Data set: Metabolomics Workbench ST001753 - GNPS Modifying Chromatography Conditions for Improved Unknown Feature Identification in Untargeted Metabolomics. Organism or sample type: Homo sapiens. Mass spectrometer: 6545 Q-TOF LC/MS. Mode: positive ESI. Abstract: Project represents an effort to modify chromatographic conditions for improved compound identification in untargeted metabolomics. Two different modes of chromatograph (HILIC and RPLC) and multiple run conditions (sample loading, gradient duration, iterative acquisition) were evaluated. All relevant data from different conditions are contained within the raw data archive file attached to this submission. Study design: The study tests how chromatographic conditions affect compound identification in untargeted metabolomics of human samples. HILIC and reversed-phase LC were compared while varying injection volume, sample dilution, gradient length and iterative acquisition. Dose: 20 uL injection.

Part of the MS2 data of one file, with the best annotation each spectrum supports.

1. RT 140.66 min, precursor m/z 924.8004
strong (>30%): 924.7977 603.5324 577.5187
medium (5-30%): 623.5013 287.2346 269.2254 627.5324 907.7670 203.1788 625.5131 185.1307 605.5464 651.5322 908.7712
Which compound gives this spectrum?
[M+NH4]+ of TG 56:6, C59H102O6 (rule-based lipid annotation).
Peaks:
  924.7977 precursor
  908.7712 C58H102NO6+ loss of CH4
  651.5322 C43H71O4+
  627.5324 C41H71O4+
  623.5013 C41H67O4+
  603.5324 C39H71O4+
  577.5187 C37H69O4+
  269.2254 C20H29+
  203.1788 C15H23+

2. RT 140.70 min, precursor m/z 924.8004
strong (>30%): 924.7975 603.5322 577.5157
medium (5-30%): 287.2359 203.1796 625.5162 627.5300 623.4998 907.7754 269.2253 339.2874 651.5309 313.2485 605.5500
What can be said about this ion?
Lipid: TG 56:6 (C59H102O6, [M+NH4]+).
Peaks:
  924.7975 precursor
  907.7754 C59H103O6+ loss of NH3
  625.5162 C41H69O4+
  605.5500 C39H73O4+
  603.5322 C39H71O4+
  287.2359 C20H31O+
  269.2253 C20H29+
  203.1796 C15H23+

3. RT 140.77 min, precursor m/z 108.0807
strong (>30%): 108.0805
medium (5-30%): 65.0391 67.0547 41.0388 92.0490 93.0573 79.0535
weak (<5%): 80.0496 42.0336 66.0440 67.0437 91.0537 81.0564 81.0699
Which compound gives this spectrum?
Composition C7H10N+; not identified further. Class: Pyridines and derivatives.
Peaks:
  108.0805 precursor
  93.0573 C6H7N+•
  92.0490 C6H6N+ loss of CH4
  91.0537 C7H7+ loss of NH3
  81.0699 C6H9+ loss of HCN
  80.0496 C5H6N+ loss of C2H4
  79.0535 C6H7+ loss of CH3N
  67.0547 C5H7+ loss of C2H3N
  65.0391 C5H5+ loss of C2H5N
  42.0336 C2H4N+ loss of C5H6
  41.0388 C3H5+ loss of C4H5N

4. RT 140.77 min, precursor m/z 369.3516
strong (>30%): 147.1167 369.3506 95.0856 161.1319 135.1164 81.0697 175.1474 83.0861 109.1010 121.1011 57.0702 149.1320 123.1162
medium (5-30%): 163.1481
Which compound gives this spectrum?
Composition C27H45+; not identified further. Class: Steroids and steroid derivatives.
Peaks:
  369.3506 precursor
  175.1474 C13H19+
  163.1481 C12H19+
  161.1319 C12H17+
  149.1320 C11H17+
  147.1167 C11H15+
  135.1164 C10H15+
  123.1162 C9H15+
  121.1011 C9H13+
  109.1010 C8H13+
  95.0856 C7H11+
  83.0861 C6H11+
  81.0697 C6H9+
  57.0702 C4H9+

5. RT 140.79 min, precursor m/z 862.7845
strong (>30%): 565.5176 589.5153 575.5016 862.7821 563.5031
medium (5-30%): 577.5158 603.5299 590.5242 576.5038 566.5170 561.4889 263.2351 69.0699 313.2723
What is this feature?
Level 3: TG 51:2 | C54H100O6 | [M+NH4]+.
Peaks:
  862.7821 precursor
  590.5242 C38H70O4+•
  575.5016 C37H67O4+
  565.5176 C36H69O4+
  563.5031 C36H67O4+
  561.4889 C36H65O4+
  313.2723 C19H37O3+
  69.0699 C5H9+
